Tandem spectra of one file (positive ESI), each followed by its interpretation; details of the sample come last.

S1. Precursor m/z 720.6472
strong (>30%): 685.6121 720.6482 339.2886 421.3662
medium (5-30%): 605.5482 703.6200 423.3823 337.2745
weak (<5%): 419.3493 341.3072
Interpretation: [M+NH4]+ of DG 42:3, C45H82O5 (rule-based lipid annotation). It comes off at 9.1 min.
Peaks: 720.6482 C45H86NO5+ (precursor); 703.6200 C45H83O5+; 685.6121 C45H81O4+; 605.5482 C39H73O4+; 423.3823 C27H51O3+; 421.3662 C27H49O3+; 419.3493 C27H47O3+; 339.2886 C21H39O3+; 337.2745 C21H37O3+

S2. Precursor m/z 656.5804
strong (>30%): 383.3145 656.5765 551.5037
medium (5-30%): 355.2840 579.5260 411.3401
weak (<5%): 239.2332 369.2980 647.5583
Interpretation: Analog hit: DG 32:0 | [M+NH4]+ | delta +70.0419 | +C4H6O. So [M+NH4]+ of C39H74O6. The formula is firmer than the structure. It comes off at 8.9 min.
Peaks: 656.5765 C39H78NO6+ (precursor); 551.5037 C35H67O4+; 383.3145 C23H43O4+; 355.2840 C21H39O4+

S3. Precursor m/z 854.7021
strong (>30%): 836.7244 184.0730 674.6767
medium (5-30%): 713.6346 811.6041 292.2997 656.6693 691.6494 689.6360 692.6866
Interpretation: Lipid: PC O-42:3 (C50H96NO7P, [M+H]+). Sum composition; the individual chains are not resolved. It comes off at 9.0 min.
Peaks: 656.6693 C45H86NO+; 292.2997 C20H38N+; 184.0730 C5H15NO4P+

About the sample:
Organism: Mus musculus
Genotype: wild type
Time: 36 weeks of age
Strain: BKS (C57BLKS/J)
Material: sciatic nerve
Treatment: high-fat diet (54% kcal lard)
Method: QTOF positive mode
Data set: Metabolomics Workbench ST000780 - GNPS - High fat diet and sciatic nerves functions
Keywords: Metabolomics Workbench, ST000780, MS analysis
